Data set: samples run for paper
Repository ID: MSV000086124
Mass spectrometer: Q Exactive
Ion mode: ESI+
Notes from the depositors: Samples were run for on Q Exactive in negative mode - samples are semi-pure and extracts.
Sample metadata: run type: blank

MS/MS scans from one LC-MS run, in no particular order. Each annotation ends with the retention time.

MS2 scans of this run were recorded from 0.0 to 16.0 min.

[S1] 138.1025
138.103:100[C7H12N3+ precursor] 56.050:71[C3H6N+ loss of C4H6N2] 97.077:11[C5H9N2+ loss of C2H3N] 96.056:5[C4H6N3+ loss of C3H6] 69.045:5[C3H5N2+ loss of C4H7N] 111.092:5[C6H11N2+ loss of HCN] 110.072:5[C5H8N3+ loss of C2H4] 95.061:5[C5H7N2+ loss of C2H5N] 83.061:4[C4H7N2+ loss of C3H5N] 55.042:4 54.035:4[C3H4N+ loss of C4H8N2] 94.065:3[C6H8N+ loss of CH4N2] 111.056:3 121.076:3[C7H9N2+ loss of NH3]
Call: The ion is C7H12N3+. Confidence 1.00. Elutes at 3.35 min.

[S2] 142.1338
142.134:100[C7H16N3+ precursor] 70.066:42[C4H8N+ loss of C3H8N2] 125.107:40[C7H13N2+ loss of NH3] 98.097:35[C6H12N+ loss of CH4N2] 99.092:22[C5H11N2+ loss of C2H5N] 72.082:22[C4H10N+ loss of C3H6N2] 96.081:21[C6H10N+ loss of CH6N2] 97.077:19[C5H9N2+ loss of C2H7N] 84.081:19[C5H10N+ loss of C2H6N2] 124.112:18 59.061:15[C2H7N2+ loss of C5H9N] 100.051:13 56.050:12[C3H6N+ loss of C4H10N2] 113.964:11
Call: Ion C7H16N3+, likely [M+H]+ of C7H15N3; structure open. Confidence 0.84. Elutes at 4.22 min.

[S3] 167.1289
125.082:100[C5H9N4+ loss of C3H6] 167.129:22[C8H15N4+ precursor] 150.102:13[C8H12N3+ loss of NH3] 109.076:9[C6H9N2+ loss of C2H6N2] 126.086:5 59.061:5[C2H7N2+] 125.107:4[C7H13N2+ loss of CH2N2] 111.092:4[C6H11N2+ loss of C2H4N2] 124.087:2 97.076:2 126.102:2 123.092:2 149.082:2 70.066:2
Call: The ion is C8H15N4+. Confidence 1.00. Elutes at 3.72 min.

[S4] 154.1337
111.092:100[C6H11N2+ loss of C2H5N] 112.087:68[C5H10N3+ loss of C3H6] 113.108:50[C6H13N2+ loss of C2H3N] 154.134:45[C8H16N3+ precursor] 136.087:29 137.108:26[C8H13N2+ loss of NH3] 114.103:19[C5H12N3+ loss of C3H4] 70.066:16[C4H8N+ loss of C4H8N2] 95.061:16[C5H7N2+ loss of C3H9N] 109.076:13[C6H9N2+ loss of C2H7N] 111.079:13 58.066:13[C3H8N+ loss of C5H8N2] 110.072:12[C5H8N3+ loss of C3H8] 97.076:11[C5H9N2+ loss of C3H7N]
Call: The ion is C8H16N3+. Confidence 1.00. Elutes at 3.63 min.

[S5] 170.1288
170.129:100[C8H16N3O+ precursor] 111.092:99[C6H11N2+ loss of C2H5NO] 124.087:45[C6H10N3+ loss of C2H6O] 113.108:44[C6H13N2+ loss of C2H3NO] 85.077:29[C4H9N2+ loss of C4H7NO] 59.061:28[C2H7N2+] 98.072:27[C4H8N3+ loss of C4H8O] 99.092:25[C5H11N2+ loss of C3H5NO] 97.077:23[C5H9N2+ loss of C3H7NO] 128.118:23[C6H14N3+ loss of C2H2O] 70.066:22[C4H8N+] 72.082:22[C4H10N+ loss of C4H6N2O] 112.113:21[C7H14N+ loss of CH2N2O] 84.082:20[C5H10N+ loss of C3H6N2O]
Call: The ion is C8H16N3O+. Confidence 0.95. Elutes at 3.71 min.

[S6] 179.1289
137.082:100[C6H9N4+ loss of C3H6] 179.129:84[C9H15N4+ precursor] 138.103:40[C7H12N3+ loss of C2H3N] 137.107:37[C8H13N2+ loss of CH2N2] 136.087:33[C7H10N3+ loss of C2H5N] 95.061:29[C5H7N2+ loss of C4H8N2] 162.102:21[C9H12N3+ loss of NH3] 111.092:19[C6H11N2+ loss of C3H4N2] 110.072:14[C5H8N3+ loss of C4H7N] 109.076:14[C6H9N2+ loss of C3H6N2] 97.077:12[C5H9N2+ loss of C4H6N2] 112.087:11[C5H10N3+ loss of C4H5N] 121.076:10[C7H9N2+ loss of C2H6N2] 163.123:8
Call: The ion is C9H15N4+. Confidence 0.99. Elutes at 3.79 min.

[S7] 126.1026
126.103:100[C6H12N3+ precursor] 59.061:50[C2H7N2+ loss of C4H5N] 68.050:39[C4H6N+ loss of C2H6N2] 85.077:20[C4H9N2+ loss of C2H3N] 109.076:10[C6H9N2+ loss of NH3] 83.061:4[C4H7N2+ loss of C2H5N] 97.076:3[C5H9N2+ loss of CH3N] 84.056:3[C3H6N3+ loss of C3H6] 86.084:3 84.081:3[C5H10N+ loss of CH2N2] 56.050:3[C3H6N+ loss of C3H6N2] 58.066:2[C3H8N+ loss of C3H4N2] 96.081:2 70.066:2
Call: The ion is C6H12N3+. Confidence 1.00. Elutes at 3.53 min.

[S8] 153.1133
153.113:100[C7H13N4+ precursor] 111.080:76 112.088:72[C5H10N3+ loss of C2H3N] 110.072:49[C5H8N3+ loss of C2H5N] 111.092:34[C6H11N2+ loss of CH2N2] 136.087:29[C7H10N3+ loss of NH3] 95.061:19[C5H7N2+ loss of C2H6N2] 135.079:17 124.087:16[C6H10N3+ loss of CH3N] 70.066:11[C4H8N+ loss of C3H5N3] 109.076:8[C6H9N2+ loss of CH4N2] 113.108:8[C6H13N2+ loss of CN2] 71.061:8[C3H7N2+ loss of C4H6N2] 72.045:7
Call: The ion is C7H13N4+. Confidence 1.00. Elutes at 3.45 min.

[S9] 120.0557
120.056:100[C6H6N3+ precursor] 93.045:28[C5H5N2+ loss of HCN] 79.030:22[C4H3N2+ loss of C2H3N] 81.045:5[C4H5N2+ loss of C2HN] 68.050:4 66.035:2[C4H4N+ loss of C2H2N2] 80.038:2 52.019:2[C3H2N+ loss of C3H4N2] 106.040:1[C5H4N3+ loss of CH2] 67.030:1 54.035:1
Call: The ion is C6H6N3+. Confidence 1.00. Elutes at 3.68 min.

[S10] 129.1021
111.092:100[C6H11N2+ loss of H2O] 70.066:30[C4H8N+ loss of C2H5NO] 112.095:19 84.045:16[C4H6NO+ loss of C2H7N] 129.102:14[C6H13N2O+ precursor] 88.076:8[C4H10NO+ loss of C2H3N] 112.076:7[C6H10NO+ loss of NH3] 84.081:6[C5H10N+ loss of CH3NO] 58.066:5[C3H8N+ loss of C3H5NO] 59.061:4 72.081:4 86.061:4 71.050:3 56.963:2
Call: Ion C6H13N2O+, likely [M+H]+ of C6H12N2O; structure open. Confidence 0.94. Elutes at 3.29 min.

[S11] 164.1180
164.118:100[C9H14N3+ precursor] 54.035:32[C3H4N+] 122.072:29[C6H8N3+ loss of C3H6] 123.092:22[C7H11N2+ loss of C2H3N] 81.045:22[C4H5N2+ loss of C5H9N] 83.061:15[C4H7N2+ loss of C5H7N] 124.087:14[C6H10N3+ loss of C3H4] 148.087:14[C8H10N3+ loss of CH4] 124.100:13 140.082:10 136.087:9[C7H10N3+ loss of C2H4] 147.092:9[C9H11N2+ loss of NH3] 121.076:8[C7H9N2+ loss of C2H5N] 97.076:8[C5H9N2+ loss of C4H5N]
Call: The ion is C9H14N3+. Confidence 0.93. Elutes at 3.89 min.

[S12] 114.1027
114.103:100[C5H12N3+ precursor] 72.081:22[C4H10N+ loss of CH2N2] 96.081:18 70.066:13[C4H8N+ loss of CH4N2] 97.077:6[C5H9N2+ loss of NH3] 55.055:4[C4H7+ loss of CH5N3] 59.061:3[C2H7N2+ loss of C3H5N] 97.085:3 56.050:3[C3H6N+ loss of C2H6N2] 60.056:2 74.061:1 81.058:1 71.061:1[C3H7N2+ loss of C2H5N] 86.061:1
Call: The ion is C5H12N3+. Confidence 1.00. Elutes at 3.66 min.

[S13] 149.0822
67.030:100[C3H3N2+ loss of C4H6N2] 149.082:10[C7H9N4+ precursor] 110.084:4 108.069:4 109.076:2
Call: The ion is C7H9N4+. Confidence 1.00. Elutes at 3.80 min.
Possible structures for C7H8N4 [M+H]+ (probability): (2,6-dimethylpyrimidin-4-yl)cyanamide, Cc1cc(NC#N)nc(C)n1: 0.26; (4,6-Dimethylpyrimidin-2-yl)cyanamide, Cc1cc(C)nc(NC#N)n1: 0.12; 5,7-dimethyl-[1,2,4]triazolo[1,5-a]pyrimidine, Cc1cc(C)n2ncnc2n1: 0.09; something else: 0.53

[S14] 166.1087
125.082:100[C5H9N4+ loss of C2H3N] 166.109:15[C7H12N5+ precursor] 149.082:9[C7H9N4+ loss of NH3] 124.087:6[C6H10N3+ loss of CH2N2] 150.103:4 67.030:4 109.076:3 123.092:3 111.092:3 83.061:3 59.061:2 149.107:2
Call: The ion is C7H12N5+. Confidence 1.00. Elutes at 4.39 min.

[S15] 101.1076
59.061:100[C2H7N2+ loss of C3H6] 101.108:60[C5H13N2+ precursor] 56.050:11[C3H6N+ loss of C2H7N] 84.081:6[C5H10N+ loss of NH3] 60.045:5 58.066:5[C3H8N+ loss of C2H5N] 83.061:4 72.082:3 70.066:2 55.055:2
Call: Ion C5H13N2+, likely [M+H]+ of C5H12N2; structure open. Confidence 0.93. Elutes at 3.72 min.

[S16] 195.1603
137.107:100[C8H13N2+ loss of C2H6N2] 112.087:98[C5H10N3+ loss of C5H9N] 195.161:83[C10H19N4+ precursor] 111.092:79[C6H11N2+ loss of C4H8N2] 138.103:44[C7H12N3+ loss of C3H7N] 85.077:38[C4H9N2+] 178.133:38[C10H16N3+ loss of NH3] 136.087:35[C7H10N3+ loss of C3H9N] 109.077:30[C6H9N2+ loss of C4H10N2] 110.072:29[C5H8N3+ loss of C5H11N] 153.114:27[C7H13N4+ loss of C3H6] 177.114:27 97.077:24[C5H9N2+ loss of C5H10N2] 59.061:23[C2H7N2+]
Call: Ion formula probably C10H19N4+. Confidence 0.81. Elutes at 4.16 min.

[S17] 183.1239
111.092:100[C6H11N2+ loss of C2H4N2O] 138.103:69[C7H12N3+ loss of CH3NO] 112.087:56[C5H10N3+ loss of C3H5NO] 183.125:30[C8H15N4O+ precursor] 124.087:20[C6H10N3+ loss of C2H5NO] 97.077:18[C5H9N2+ loss of C3H6N2O] 166.134:18 125.108:17[C7H13N2+ loss of CH2N2O] 125.071:17[C6H9N2O+ loss of C2H6N2] 72.082:17[C4H10N+] 139.123:16 70.066:15[C4H8N+] 140.118:14[C7H14N3+ loss of HNCO] 113.108:12[C6H13N2+ loss of C2H2N2O]
Call: Ion formula probably C8H15N4O+. Confidence 0.77. Elutes at 3.84 min.

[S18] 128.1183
111.092:100[C6H11N2+ loss of NH3] 128.118:21[C6H14N3+ precursor] 70.066:20[C4H8N+ loss of C2H6N2] 112.095:2 59.061:2
Call: The ion is C6H14N3+. Confidence 1.00. Elutes at 4.53 min.
Possible structures for C6H13N3 [M+H]+ (probability): (2-methyl-1,4,5,6-tetrahydropyrimidin-6-yl)methanamine, CC1=NCCC(CN)N1: 0.06; 3-(3-aminopropylamino)propanenitrile, N#CCCNCCCN: 0.06; something else: 0.88

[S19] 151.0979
151.098:100[C7H11N4+ precursor] 67.030:84[C3H3N2+ loss of C4H8N2] 111.080:71 68.033:50 110.072:34[C5H8N3+ loss of C2H3N] 69.046:31[C3H5N2+ loss of C4H6N2] 134.071:22[C7H8N3+ loss of NH3] 68.050:19[C4H6N+ loss of C3H5N3] 149.082:14 68.027:12 109.077:12[C6H9N2+ loss of CH2N2] 122.071:9[C6H8N3+ loss of CH3N] 97.077:9[C5H9N2+ loss of C2H2N2] 124.087:9[C6H10N3+ loss of HCN]
Call: The ion is C7H11N4+. Confidence 0.93. Elutes at 3.29 min.

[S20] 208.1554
208.157:100[C10H18N5+ precursor] 112.088:67[C5H10N3+ loss of C5H8N2] 111.092:63[C6H11N2+ loss of C4H7N3] 98.097:63[C6H12N+] 150.102:49[C8H12N3+ loss of C2H6N2] 191.129:36[C10H15N4+ loss of NH3] 164.118:33[C9H14N3+ loss of CH4N2] 110.072:32[C5H8N3+ loss of C5H10N2] 97.077:32[C5H9N2+] 137.107:31[C8H13N2+ loss of C2H5N3] 123.092:30[C7H11N2+ loss of C3H7N3] 166.134:29[C9H16N3+ loss of CH2N2] 165.113:27[C8H13N4+ loss of C2H5N] 70.066:26[C4H8N+]
Call: The ion is C10H18N5+. Confidence 0.92. Elutes at 3.88 min.

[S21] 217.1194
217.120:100[C10H13N6+ precursor] 175.098:54[C9H11N4+ loss of CH2N2] 60.056:40 158.072:40[C9H8N3+ loss of CH5N3] 133.076:27[C8H9N2+ loss of C2H4N4] 85.051:19 176.105:13 134.072:11[C7H8N3+ loss of C3H5N3] 110.071:8[C5H8N3+] 177.100:5 135.068:5[C6H7N4+ loss of C4H6N2] 177.114:5 111.092:5[C6H11N2+] 137.936:3
Call: Ion C10H13N6+, likely [M+H]+ of C10H12N6; structure open. Confidence 0.97. Elutes at 4.10 min.

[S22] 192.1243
192.125:100[C9H14N5+ precursor] 149.082:35[C7H9N4+ loss of C2H5N] 151.098:32[C7H11N4+ loss of C2H3N] 150.103:26[C8H12N3+ loss of CH2N2] 110.072:25[C5H8N3+ loss of C4H6N2] 175.098:25[C9H11N4+ loss of NH3] 109.077:23[C6H9N2+ loss of C3H5N3] 133.076:21[C8H9N2+ loss of CH5N3] 60.056:20 125.082:17[C5H9N4+ loss of C4H5N] 152.106:15 112.087:15[C5H10N3+ loss of C4H4N2] 59.061:14[C2H7N2+] 134.071:13[C7H8N3+ loss of C2H6N2]
Call: The ion is C9H14N5+. Confidence 0.98. Elutes at 3.86 min.

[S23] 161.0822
161.082:100[C8H9N4+ precursor] 120.056:83[C6H6N3+ loss of C2H3N] 93.045:57[C5H5N2+ loss of C3H4N2] 68.050:34[C4H6N+ loss of C4H3N3] 121.064:32 96.045:23 119.061:20[C7H7N2+ loss of CH2N2] 79.030:19[C4H3N2+ loss of C4H6N2] 134.072:18[C7H8N3+ loss of HCN] 95.061:17[C5H7N2+ loss of C3H2N2] 111.056:10 92.050:8[C6H6N+ loss of C2H3N3] 69.046:7[C3H5N2+ loss of C5H4N2] 54.035:7[C3H4N+]
Call: The ion is C8H9N4+. Confidence 1.00. Elutes at 4.03 min.

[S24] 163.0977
54.035:100[C3H4N+] 163.098:67[C8H11N4+ precursor] 122.072:64[C6H8N3+ loss of C2H3N] 81.045:63[C4H5N2+ loss of C4H6N2] 140.082:30 136.087:16[C7H10N3+ loss of HCN] 98.072:12[C4H8N3+ loss of C4H3N] 121.064:10 94.048:5 123.080:4 99.056:4 120.056:4[C6H6N3+ loss of C2H5N] 93.045:4[C5H5N2+ loss of C3H6N2] 80.038:3
Call: The ion is C8H11N4+. Confidence 1.00. Elutes at 3.52 min.

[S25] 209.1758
209.176:100[C11H21N4+ precursor] 111.092:45[C6H11N2+ loss of C5H10N2] 98.097:39[C6H12N+] 113.108:32[C6H13N2+ loss of C5H8N2] 151.123:28[C9H15N2+ loss of C2H6N2] 112.087:27[C5H10N3+ loss of C6H11N] 138.102:24[C7H12N3+ loss of C4H9N] 166.134:23[C9H16N3+ loss of C2H5N] 150.102:22[C8H12N3+ loss of C3H9N] 70.066:22[C4H8N+] 97.077:22[C5H9N2+] 137.108:21[C8H13N2+ loss of C3H8N2] 152.118:20[C8H14N3+ loss of C3H7N] 99.092:19[C5H11N2+]
Call: Level 4: C11H20N4 | [M+H]+. Elutes at 3.70 min.

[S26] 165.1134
125.082:100[C5H9N4+ loss of C3H4] 165.113:46[C8H13N4+ precursor] 83.061:22[C4H7N2+ loss of C4H6N2] 124.087:19[C6H10N3+ loss of C2H3N] 149.082:16[C7H9N4+ loss of CH4] 148.087:14[C8H10N3+ loss of NH3] 123.092:11[C7H11N2+ loss of CH2N2] 111.092:8[C6H11N2+ loss of C2H2N2] 107.061:8[C6H7N2+ loss of C2H6N2] 122.072:8[C6H8N3+ loss of C2H5N] 67.030:6[C3H3N2+ loss of C5H10N2] 81.045:5[C4H5N2+ loss of C4H8N2] 54.035:5[C3H4N+] 97.076:4[C5H9N2+ loss of C3H4N2]
Call: The ion is C8H13N4+. Confidence 1.00. Elutes at 4.51 min.
